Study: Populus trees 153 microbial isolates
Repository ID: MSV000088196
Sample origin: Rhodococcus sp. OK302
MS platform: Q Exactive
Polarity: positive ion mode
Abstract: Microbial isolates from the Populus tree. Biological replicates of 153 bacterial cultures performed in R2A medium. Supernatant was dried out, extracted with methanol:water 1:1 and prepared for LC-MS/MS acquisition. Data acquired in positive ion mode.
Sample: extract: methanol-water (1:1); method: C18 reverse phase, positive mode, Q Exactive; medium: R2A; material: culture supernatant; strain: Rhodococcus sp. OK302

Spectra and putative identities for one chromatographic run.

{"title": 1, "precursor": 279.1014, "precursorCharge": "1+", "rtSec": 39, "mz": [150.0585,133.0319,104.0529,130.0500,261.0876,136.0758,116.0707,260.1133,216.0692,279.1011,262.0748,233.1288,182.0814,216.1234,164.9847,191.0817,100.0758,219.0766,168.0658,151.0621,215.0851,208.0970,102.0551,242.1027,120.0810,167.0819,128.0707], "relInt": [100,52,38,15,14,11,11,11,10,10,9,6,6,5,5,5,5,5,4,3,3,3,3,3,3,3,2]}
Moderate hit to gamma-Glutamylmethionine, CSCCC(N=C(O)CCC(N)C(=O)O)C(=O)O; C10H18N2O5S as [M+H]+. The formula is firmer than the structure. Compound class: Organic acids and derivatives > Carboxylic acids and derivatives.
Peaks: 279.1011 = C10H19N2O5S+ (precursor); 262.0748 = C10H16NO5S+ (NH3 lost); 216.0692 = C9H14NO3S+ (CH5NO2 lost); 168.0658 = C8H10NO3+; 150.0585 = C5H12NO2S+; 133.0319 = C5H9O2S+; 130.0500 = C5H8NO3+; 104.0529 = C4H10NS+; 102.0551 = C4H8NO2+

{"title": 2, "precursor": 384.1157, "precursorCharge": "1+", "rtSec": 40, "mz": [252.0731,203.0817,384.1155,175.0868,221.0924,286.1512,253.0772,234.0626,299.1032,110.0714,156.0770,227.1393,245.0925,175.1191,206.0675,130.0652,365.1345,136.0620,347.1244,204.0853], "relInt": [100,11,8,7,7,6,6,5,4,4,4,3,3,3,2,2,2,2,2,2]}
S-N6-succinyladenosine, O=C(O)CC(Nc1ncnc2c1ncn2C1OC(CO)C(O)C1O)C(=O)O; C14H17N5O8, [M+H]+. No standard was run. (p = 0.93).
Chance of each structure for C14H17N5O8 [M+H]+: S-N6-succinyladenosine, O=C(O)CC(Nc1ncnc2c1ncn2C1OC(CO)C(O)C1O)C(=O)O: 0.93; none of these: 0.07
Peaks: 384.1155 = C14H18N5O8+ (precursor); 252.0731 = C9H10N5O4+ from *n1cnc2c(NC(CC(=O)O)C(=O)O)ncnc21; 234.0626 = C9H8N5O3+; 221.0924 = C11H13N2O3+; 203.0817 = C11H11N2O2+; 175.0868 = C10H11N2O+

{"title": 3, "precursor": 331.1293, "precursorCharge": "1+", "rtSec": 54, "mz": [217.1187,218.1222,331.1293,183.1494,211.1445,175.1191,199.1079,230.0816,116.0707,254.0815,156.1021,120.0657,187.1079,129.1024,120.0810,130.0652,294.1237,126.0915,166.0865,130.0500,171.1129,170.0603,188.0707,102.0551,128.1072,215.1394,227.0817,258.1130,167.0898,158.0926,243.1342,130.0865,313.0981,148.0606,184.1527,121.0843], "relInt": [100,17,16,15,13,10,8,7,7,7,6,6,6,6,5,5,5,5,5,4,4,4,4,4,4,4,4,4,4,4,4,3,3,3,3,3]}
Formula only (level 4): ion C17H19N2O5+; adduct uncertain.
Peaks: 331.1293 = C17H19N2O5+ (precursor); 254.0815 = C15H12NO3+ (C2H7NO2 lost); 230.0816 = C13H12NO3+; 199.1079 = C9H15N2O3+; 188.0707 = C11H10NO2+; 170.0603 = C11H8NO+; 166.0865 = C9H12NO2+; 156.1021 = C8H14NO2+; 130.0652 = C9H8N+; 130.0500 = C5H8NO3+; 129.1024 = C6H13N2O+; 126.0915 = C7H12NO+; 116.0707 = C5H10NO2+; 102.0551 = C4H8NO2+
